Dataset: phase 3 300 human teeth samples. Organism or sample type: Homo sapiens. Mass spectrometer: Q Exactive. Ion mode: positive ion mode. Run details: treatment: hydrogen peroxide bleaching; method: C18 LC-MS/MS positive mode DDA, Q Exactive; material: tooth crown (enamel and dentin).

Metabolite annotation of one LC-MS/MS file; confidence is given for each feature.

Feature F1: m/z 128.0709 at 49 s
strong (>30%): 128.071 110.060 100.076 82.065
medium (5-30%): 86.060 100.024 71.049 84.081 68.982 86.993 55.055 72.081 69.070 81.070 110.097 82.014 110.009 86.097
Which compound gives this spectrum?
Ion formula C6H10NO2+; adduct and structure open. Possibly formed in the source.
Assigned peaks: 55.055: C4H7+ loss of C2H3NO2; 69.070: C5H9+ loss of CHNO2; 71.049: C4H7O+ loss of C2H3NO; 72.081: C4H10N+ loss of C2O2; 82.065: C5H8N+ loss of CH2O2; 84.081: C5H10N+ loss of CO2; 86.060: C4H8NO+ loss of C2H2O; 100.076: C5H10NO+ loss of CO; 110.060: C6H8NO+ loss of H2O; 128.071: precursor

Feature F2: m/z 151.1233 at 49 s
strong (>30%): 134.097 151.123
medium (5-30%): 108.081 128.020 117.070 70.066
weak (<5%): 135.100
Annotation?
Ion formula C9H15N2+; adduct and structure open.
Assigned peaks: 70.066: C4H8N+ loss of C5H7N; 108.081: C7H10N+ loss of C2H5N; 134.097: C9H12N+ loss of NH3; 151.123: precursor

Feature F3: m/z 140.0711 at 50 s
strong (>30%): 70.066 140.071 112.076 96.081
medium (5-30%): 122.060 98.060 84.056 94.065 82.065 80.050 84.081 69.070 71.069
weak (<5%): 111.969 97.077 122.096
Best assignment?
Ion formula C7H10NO2+; adduct and structure open.
Assigned peaks: 69.070: C5H9+ loss of C2HNO2; 70.066: C4H8N+ loss of C3H2O2; 80.050: C5H6N+ loss of C2H4O2; 82.065: C5H8N+ loss of C2H2O2; 84.081: C5H10N+ loss of C2O2; 94.065: C6H8N+ loss of CH2O2; 96.081: C6H10N+ loss of CO2; 98.060: C5H8NO+ loss of C2H2O; 112.076: C6H10NO+ loss of CO; 122.060: C7H8NO+ loss of H2O; 140.071: precursor

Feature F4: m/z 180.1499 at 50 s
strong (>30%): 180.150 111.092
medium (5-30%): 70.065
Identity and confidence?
Ion formula C10H18N3+; adduct and structure open.
Assigned peaks: 70.065: C4H8N+; 111.092: C6H11N2+ loss of C4H7N; 180.150: precursor

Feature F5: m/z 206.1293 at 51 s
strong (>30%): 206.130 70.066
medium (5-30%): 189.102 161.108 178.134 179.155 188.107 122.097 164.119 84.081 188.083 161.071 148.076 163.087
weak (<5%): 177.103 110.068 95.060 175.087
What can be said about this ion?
Best ion formula, uncertain: C11H16N3O+.
Assigned peaks: 70.066: C4H8N+; 84.081: C5H10N+; 95.060: C5H7N2+; 122.097: C8H12N+ loss of C3H4N2O; 148.076: C9H10NO+ loss of C2H6N2; 161.071: C9H9N2O+ loss of C2H7N; 161.108: C10H13N2+ loss of CH3NO; 163.087: C9H11N2O+ loss of C2H5N; 164.119: C9H14N3+ loss of C2H2O; 175.087: C10H11N2O+ loss of CH5N; 177.103: C10H13N2O+ loss of CH3N; 178.134: C10H16N3+ loss of CO; 189.102: C11H13N2O+ loss of NH3; 206.130: precursor

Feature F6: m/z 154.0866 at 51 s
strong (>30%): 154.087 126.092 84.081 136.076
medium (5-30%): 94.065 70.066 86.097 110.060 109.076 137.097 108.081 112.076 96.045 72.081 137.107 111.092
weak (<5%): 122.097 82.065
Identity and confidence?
Ion formula C8H12NO2+; adduct and structure open.
Assigned peaks: 70.066: C4H8N+ loss of C4H4O2; 72.081: C4H10N+ loss of C4H2O2; 82.065: C5H8N+ loss of C3H4O2; 84.081: C5H10N+ loss of C3H2O2; 94.065: C6H8N+ loss of C2H4O2; 96.045: C5H6NO+ loss of C3H6O; 108.081: C7H10N+ loss of CH2O2; 110.060: C6H8NO+ loss of C2H4O; 112.076: C6H10NO+ loss of C2H2O; 126.092: C7H12NO+ loss of CO; 136.076: C8H10NO+ loss of H2O; 154.087: precursor

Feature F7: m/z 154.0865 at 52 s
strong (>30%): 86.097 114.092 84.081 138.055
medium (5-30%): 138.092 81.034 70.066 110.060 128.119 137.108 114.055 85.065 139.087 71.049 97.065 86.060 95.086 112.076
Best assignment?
Ion formula C8H12NO2+; adduct and structure open.
Assigned peaks: 70.066: C4H8N+ loss of C4H4O2; 71.049: C4H7O+ loss of C4H5NO; 81.034: C5H5O+ loss of C3H7NO; 84.081: C5H10N+ loss of C3H2O2; 85.065: C5H9O+ loss of C3H3NO; 86.060: C4H8NO+ loss of C4H4O; 95.086: C7H11+ loss of CHNO2; 97.065: C6H9O+ loss of C2H3NO; 110.060: C6H8NO+ loss of C2H4O; 112.076: C6H10NO+ loss of C2H2O; 114.055: C5H8NO2+ loss of C3H4; 138.055: C7H8NO2+ loss of CH4

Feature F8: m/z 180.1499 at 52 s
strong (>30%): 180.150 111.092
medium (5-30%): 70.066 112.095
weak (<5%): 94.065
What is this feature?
Ion formula C10H18N3+; adduct and structure open.
Assigned peaks: 70.066: C4H8N+; 94.065: C6H8N+ loss of C4H10N2; 111.092: C6H11N2+ loss of C4H7N; 180.150: precursor

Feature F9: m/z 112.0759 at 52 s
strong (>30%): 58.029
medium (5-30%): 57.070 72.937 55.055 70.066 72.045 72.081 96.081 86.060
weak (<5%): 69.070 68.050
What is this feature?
Ion formula C6H10NO+; adduct and structure open.
Assigned peaks: 55.055: C4H7+ loss of C2H3NO; 57.070: C4H9+ loss of C2HNO; 58.029: C2H4NO+ loss of C4H6; 68.050: C4H6N+ loss of C2H4O; 69.070: C5H9+ loss of HNCO; 70.066: C4H8N+ loss of C2H2O; 72.045: C3H6NO+ loss of C3H4; 86.060: C4H8NO+ loss of C2H2

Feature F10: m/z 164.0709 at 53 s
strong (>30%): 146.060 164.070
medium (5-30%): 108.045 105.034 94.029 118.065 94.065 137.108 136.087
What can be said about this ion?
Likely formula C9H9NO2 ([M+H]+, ion C9H10NO2+).
Assigned peaks: 94.029: C5H4NO+ loss of C4H6O; 94.065: C6H8N+ loss of C3H2O2; 105.034: C7H5O+ loss of C2H5NO; 108.045: C6H6NO+ loss of C3H4O; 118.065: C8H8N+ loss of CH2O2; 146.060: C9H8NO+ loss of H2O; 164.070: precursor

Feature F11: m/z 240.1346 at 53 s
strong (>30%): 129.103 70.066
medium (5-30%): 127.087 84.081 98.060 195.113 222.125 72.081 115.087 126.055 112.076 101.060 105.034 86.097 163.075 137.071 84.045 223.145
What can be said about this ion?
Likely formula C11H17N3O3 ([M+H]+, ion C11H18N3O3+).
Assigned peaks: 70.066: C4H8N+; 72.081: C4H10N+; 84.045: C4H6NO+; 84.081: C5H10N+; 86.097: C5H12N+; 98.060: C5H8NO+; 101.060: C5H9O2+; 105.034: C7H5O+; 112.076: C6H10NO+; 115.087: C5H11N2O+; 126.055: C6H8NO2+; 127.087: C6H11N2O+; 129.103: C6H13N2O+; 137.071: C7H9N2O+; 163.075: C10H11O2+ loss of CH7N3O; 195.113: C10H15N2O2+ loss of CH3NO; 222.125: C11H16N3O2+ loss of H2O
Chance of each structure for C11H17N3O3 [M+H]+: O=C1CCC(C(=O)NCC(=O)N2CCCC2)N1 (20%); not listed (80%)

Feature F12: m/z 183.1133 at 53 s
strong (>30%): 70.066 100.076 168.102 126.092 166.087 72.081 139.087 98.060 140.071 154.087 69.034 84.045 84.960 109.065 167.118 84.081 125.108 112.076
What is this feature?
Best ion formula, uncertain: C9H15N2O2+.
Assigned peaks: 69.034: C4H5O+; 70.066: C4H8N+; 72.081: C4H10N+; 84.045: C4H6NO+ loss of C5H9NO; 84.081: C5H10N+ loss of C4H5NO2; 98.060: C5H8NO+ loss of C4H7NO; 100.076: C5H10NO+ loss of C4H5NO; 109.065: C7H9O+ loss of C2H6N2O; 112.076: C6H10NO+ loss of C3H5NO; 125.108: C7H13N2+ loss of C2H2O2; 126.092: C7H12NO+ loss of C2H3NO; 139.087: C7H11N2O+ loss of C2H4O; 140.071: C7H10NO2+ loss of C2H5N; 154.087: C8H12NO2+ loss of CH3N; 166.087: C9H12NO2+ loss of NH3

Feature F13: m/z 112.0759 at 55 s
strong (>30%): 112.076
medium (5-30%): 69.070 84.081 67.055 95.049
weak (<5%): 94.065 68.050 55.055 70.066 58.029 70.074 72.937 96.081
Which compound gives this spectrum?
Ion formula C6H10NO+; adduct and structure open.
Assigned peaks: 55.055: C4H7+ loss of C2H3NO; 58.029: C2H4NO+ loss of C4H6; 67.055: C5H7+ loss of CH3NO; 68.050: C4H6N+ loss of C2H4O; 69.070: C5H9+ loss of HNCO; 70.066: C4H8N+ loss of C2H2O; 84.081: C5H10N+ loss of CO; 94.065: C6H8N+ loss of H2O; 95.049: C6H7O+ loss of NH3; 112.076: precursor

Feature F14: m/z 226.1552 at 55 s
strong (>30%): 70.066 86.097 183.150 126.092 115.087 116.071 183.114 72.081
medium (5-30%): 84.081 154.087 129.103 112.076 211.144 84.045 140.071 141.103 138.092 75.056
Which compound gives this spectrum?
Best ion formula, uncertain: C11H20N3O2+.
Assigned peaks: 70.066: C4H8N+; 72.081: C4H10N+; 75.056: C2H7N2O+; 84.045: C4H6NO+; 84.081: C5H10N+; 86.097: C5H12N+; 112.076: C6H10NO+; 115.087: C5H11N2O+; 116.071: C5H10NO2+; 126.092: C7H12NO+; 129.103: C6H13N2O+ loss of C5H7NO; 138.092: C8H12NO+ loss of C3H8N2O; 140.071: C7H10NO2+ loss of C4H10N2; 141.103: C7H13N2O+ loss of C4H7NO; 154.087: C8H12NO2+ loss of C3H8N2; 183.114: C9H15N2O2+ loss of C2H5N; 183.150: C10H19N2O+ loss of HNCO

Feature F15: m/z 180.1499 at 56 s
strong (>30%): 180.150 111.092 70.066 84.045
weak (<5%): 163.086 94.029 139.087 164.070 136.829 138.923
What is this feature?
Ion formula C10H18N3+; adduct and structure open.
Assigned peaks: 70.066: C4H8N+; 111.092: C6H11N2+ loss of C4H7N; 180.150: precursor

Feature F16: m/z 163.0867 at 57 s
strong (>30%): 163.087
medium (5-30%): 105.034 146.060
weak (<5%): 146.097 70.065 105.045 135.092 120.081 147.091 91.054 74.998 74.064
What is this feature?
Ion formula C9H11N2O+; adduct and structure open.
Assigned peaks: 70.065: C4H8N+ loss of C5H3NO; 91.054: C7H7+ loss of C2H4N2O; 105.034: C7H5O+ loss of C2H6N2; 105.045: C6H5N2+ loss of C3H6O; 120.081: C8H10N+ loss of HNCO; 135.092: C8H11N2+ loss of CO; 146.060: C9H8NO+ loss of NH3; 163.087: precursor

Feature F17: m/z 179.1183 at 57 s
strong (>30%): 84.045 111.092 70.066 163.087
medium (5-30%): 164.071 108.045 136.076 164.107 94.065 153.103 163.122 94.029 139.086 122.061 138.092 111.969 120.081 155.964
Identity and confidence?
Ion formula C10H15N2O+; adduct and structure open.
Assigned peaks: 70.066: C4H8N+; 84.045: C4H6NO+ loss of C6H9N; 94.029: C5H4NO+ loss of C5H11N; 94.065: C6H8N+ loss of C4H7NO; 108.045: C6H6NO+ loss of C4H9N; 111.092: C6H11N2+ loss of C4H4O; 120.081: C8H10N+ loss of C2H5NO; 122.061: C7H8NO+ loss of C3H7N; 136.076: C8H10NO+ loss of C2H5N; 138.092: C8H12NO+ loss of C2H3N; 139.086: C7H11N2O+ loss of C3H4; 153.103: C8H13N2O+ loss of C2H2; 163.087: C9H11N2O+ loss of CH4

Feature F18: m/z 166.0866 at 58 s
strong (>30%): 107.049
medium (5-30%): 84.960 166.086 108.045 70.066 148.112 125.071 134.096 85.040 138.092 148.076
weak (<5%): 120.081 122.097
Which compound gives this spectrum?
Ion formula C9H12NO2+; adduct and structure open.
Assigned peaks: 70.066: C4H8N+ loss of C5H4O2; 107.049: C7H7O+ loss of C2H5NO; 108.045: C6H6NO+ loss of C3H6O; 120.081: C8H10N+ loss of CH2O2; 122.097: C8H12N+ loss of CO2; 138.092: C8H12NO+ loss of CO; 148.076: C9H10NO+ loss of H2O; 166.086: precursor

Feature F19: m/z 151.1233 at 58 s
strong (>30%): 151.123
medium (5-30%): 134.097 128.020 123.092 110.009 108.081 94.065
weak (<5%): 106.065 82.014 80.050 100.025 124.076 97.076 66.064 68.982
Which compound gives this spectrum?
Ion formula C9H15N2+; adduct and structure open.
Assigned peaks: 80.050: C5H6N+ loss of C4H9N; 94.065: C6H8N+ loss of C3H7N; 97.076: C5H9N2+ loss of C4H6; 106.065: C7H8N+ loss of C2H7N; 108.081: C7H10N+ loss of C2H5N; 123.092: C7H11N2+ loss of C2H4; 134.097: C9H12N+ loss of NH3; 151.123: precursor

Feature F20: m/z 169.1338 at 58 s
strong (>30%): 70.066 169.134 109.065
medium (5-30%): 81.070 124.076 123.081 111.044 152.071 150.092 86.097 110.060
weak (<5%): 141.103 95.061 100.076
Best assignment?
Ion formula C9H17N2O+; adduct and structure open.
Assigned peaks: 70.066: C4H8N+ loss of C5H9NO; 81.070: C6H9+ loss of C3H8N2O; 86.097: C5H12N+ loss of C4H5NO; 95.061: C5H7N2+ loss of C4H10O; 100.076: C5H10NO+ loss of C4H7N; 109.065: C7H9O+ loss of C2H8N2; 110.060: C6H8NO+ loss of C3H9N; 123.081: C8H11O+ loss of CH6N2; 124.076: C7H10NO+ loss of C2H7N; 141.103: C7H13N2O+ loss of C2H4; 169.134: precursor

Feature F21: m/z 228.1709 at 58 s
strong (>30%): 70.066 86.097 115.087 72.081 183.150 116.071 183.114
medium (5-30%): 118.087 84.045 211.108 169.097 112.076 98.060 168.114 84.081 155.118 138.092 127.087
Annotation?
Ion formula C11H22N3O2+; adduct and structure open.
Assigned peaks: 70.066: C4H8N+; 72.081: C4H10N+; 84.045: C4H6NO+; 84.081: C5H10N+; 86.097: C5H12N+; 98.060: C5H8NO+; 112.076: C6H10NO+; 115.087: C5H11N2O+; 116.071: C5H10NO2+; 118.087: C5H12NO2+; 127.087: C6H11N2O+; 138.092: C8H12NO+ loss of C3H10N2O; 155.118: C8H15N2O+ loss of C3H7NO; 168.114: C8H14N3O+ loss of C3H8O; 169.097: C8H13N2O2+ loss of C3H9N; 183.114: C9H15N2O2+ loss of C2H7N; 183.150: C10H19N2O+ loss of CH3NO

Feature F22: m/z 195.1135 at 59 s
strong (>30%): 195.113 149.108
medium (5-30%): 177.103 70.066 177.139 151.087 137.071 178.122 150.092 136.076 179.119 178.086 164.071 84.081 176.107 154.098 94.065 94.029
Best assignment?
Ion formula C10H15N2O2+; adduct and structure open.
Assigned peaks: 70.066: C4H8N+; 84.081: C5H10N+; 94.029: C5H4NO+; 94.065: C6H8N+; 136.076: C8H10NO+ loss of C2H5NO; 137.071: C7H9N2O+ loss of C3H6O; 149.108: C9H13N2+ loss of CH2O2; 150.092: C9H12NO+ loss of CH3NO; 151.087: C8H11N2O+ loss of C2H4O; 164.071: C9H10NO2+ loss of CH5N; 177.103: C10H13N2O+ loss of H2O; 178.086: C10H12NO2+ loss of NH3; 195.113: precursor

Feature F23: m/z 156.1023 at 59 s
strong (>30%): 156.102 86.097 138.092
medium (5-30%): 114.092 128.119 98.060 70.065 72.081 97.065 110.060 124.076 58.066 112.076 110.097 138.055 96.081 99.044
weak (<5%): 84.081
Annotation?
Ion formula C8H14NO2+; adduct and structure open.
Assigned peaks: 58.066: C3H8N+ loss of C5H6O2; 70.065: C4H8N+ loss of C4H6O2; 72.081: C4H10N+ loss of C4H4O2; 84.081: C5H10N+ loss of C3H4O2; 86.097: C5H12N+ loss of C3H2O2; 96.081: C6H10N+ loss of C2H4O2; 97.065: C6H9O+ loss of C2H5NO; 98.060: C5H8NO+ loss of C3H6O; 99.044: C5H7O2+ loss of C3H7N; 110.060: C6H8NO+ loss of C2H6O; 110.097: C7H12N+ loss of CH2O2; 112.076: C6H10NO+ loss of C2H4O; 114.092: C6H12NO+ loss of C2H2O; 124.076: C7H10NO+ loss of CH4O; 138.092: C8H12NO+ loss of H2O; 156.102: precursor

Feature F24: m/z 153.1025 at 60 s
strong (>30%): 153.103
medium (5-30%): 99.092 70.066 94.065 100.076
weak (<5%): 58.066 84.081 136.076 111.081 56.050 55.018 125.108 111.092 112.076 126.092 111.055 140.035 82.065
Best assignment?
Ion formula C8H13N2O+; adduct and structure open.
Assigned peaks: 55.018: C3H3O+ loss of C5H10N2; 56.050: C3H6N+ loss of C5H7NO; 58.066: C3H8N+ loss of C5H5NO; 70.066: C4H8N+ loss of C4H5NO; 82.065: C5H8N+ loss of C3H5NO; 84.081: C5H10N+ loss of C3H3NO; 94.065: C6H8N+ loss of C2H5NO; 99.092: C5H11N2+ loss of C3H2O; 100.076: C5H10NO+ loss of C3H3N; 111.055: C5H7N2O+ loss of C3H6; 111.081: C7H11O+ loss of CH2N2; 111.092: C6H11N2+ loss of C2H2O; 112.076: C6H10NO+ loss of C2H3N; 125.108: C7H13N2+ loss of CO; 126.092: C7H12NO+ loss of HCN; 136.076: C8H10NO+ loss of NH3; 153.103: precursor

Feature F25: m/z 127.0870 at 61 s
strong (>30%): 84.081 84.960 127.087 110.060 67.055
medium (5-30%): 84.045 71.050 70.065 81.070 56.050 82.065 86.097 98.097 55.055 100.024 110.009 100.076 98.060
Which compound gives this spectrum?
Ion formula C6H11N2O+; adduct and structure open.
Assigned peaks: 55.055: C4H7+ loss of C2H4N2O; 56.050: C3H6N+ loss of C3H5NO; 67.055: C5H7+ loss of CH4N2O; 70.065: C4H8N+ loss of C2H3NO; 71.050: C4H7O+ loss of C2H4N2; 82.065: C5H8N+ loss of CH3NO; 84.045: C4H6NO+ loss of C2H5N; 84.081: C5H10N+ loss of HNCO; 98.060: C5H8NO+ loss of CH3N; 100.076: C5H10NO+ loss of HCN; 110.060: C6H8NO+ loss of NH3; 127.087: precursor

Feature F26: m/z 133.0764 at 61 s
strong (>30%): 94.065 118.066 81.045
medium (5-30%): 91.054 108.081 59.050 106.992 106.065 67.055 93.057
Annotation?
Best ion formula, uncertain: C8H9N2+.
Assigned peaks: 67.055: C5H7+ loss of C3H2N2; 81.045: C4H5N2+ loss of C4H4; 91.054: C7H7+ loss of CH2N2; 93.057: C6H7N+•; 94.065: C6H8N+ loss of C2HN; 106.065: C7H8N+ loss of HCN

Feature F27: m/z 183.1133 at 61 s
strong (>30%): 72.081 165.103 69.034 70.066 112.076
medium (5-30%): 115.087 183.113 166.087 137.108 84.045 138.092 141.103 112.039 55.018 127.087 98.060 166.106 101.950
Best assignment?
Ion formula C9H15N2O2+; adduct and structure open.
Assigned peaks: 55.018: C3H3O+; 69.034: C4H5O+; 70.066: C4H8N+; 72.081: C4H10N+; 84.045: C4H6NO+ loss of C5H9NO; 98.060: C5H8NO+ loss of C4H7NO; 112.039: C5H6NO2+ loss of C4H9N; 112.076: C6H10NO+ loss of C3H5NO; 115.087: C5H11N2O+ loss of C4H4O; 127.087: C6H11N2O+ loss of C3H4O; 137.108: C8H13N2+ loss of CH2O2; 138.092: C8H12NO+ loss of CH3NO; 141.103: C7H13N2O+ loss of C2H2O; 165.103: C9H13N2O+ loss of H2O; 166.087: C9H12NO2+ loss of NH3; 183.113: precursor

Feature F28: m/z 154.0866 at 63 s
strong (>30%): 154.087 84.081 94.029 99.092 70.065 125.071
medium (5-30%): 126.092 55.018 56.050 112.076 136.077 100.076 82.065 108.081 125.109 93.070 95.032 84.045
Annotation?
Ion formula C8H12NO2+; adduct and structure open.
Assigned peaks: 55.018: C3H3O+ loss of C5H9NO; 56.050: C3H6N+ loss of C5H6O2; 70.065: C4H8N+ loss of C4H4O2; 82.065: C5H8N+ loss of C3H4O2; 84.045: C4H6NO+ loss of C4H6O; 84.081: C5H10N+ loss of C3H2O2; 93.070: C7H9+ loss of CH3NO2; 94.029: C5H4NO+ loss of C3H8O; 100.076: C5H10NO+ loss of C3H2O; 108.081: C7H10N+ loss of CH2O2; 112.076: C6H10NO+ loss of C2H2O; 126.092: C7H12NO+ loss of CO; 136.077: C8H10NO+ loss of H2O; 154.087: precursor

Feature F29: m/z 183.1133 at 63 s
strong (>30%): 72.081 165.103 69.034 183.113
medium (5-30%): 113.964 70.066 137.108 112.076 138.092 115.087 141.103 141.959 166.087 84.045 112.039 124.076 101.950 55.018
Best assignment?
Ion formula C9H15N2O2+; adduct and structure open.
Assigned peaks: 55.018: C3H3O+; 69.034: C4H5O+; 70.066: C4H8N+; 72.081: C4H10N+; 84.045: C4H6NO+ loss of C5H9NO; 112.039: C5H6NO2+ loss of C4H9N; 112.076: C6H10NO+ loss of C3H5NO; 115.087: C5H11N2O+ loss of C4H4O; 124.076: C7H10NO+ loss of C2H5NO; 137.108: C8H13N2+ loss of CH2O2; 138.092: C8H12NO+ loss of CH3NO; 141.103: C7H13N2O+ loss of C2H2O; 165.103: C9H13N2O+ loss of H2O; 166.087: C9H12NO2+ loss of NH3; 183.113: precursor
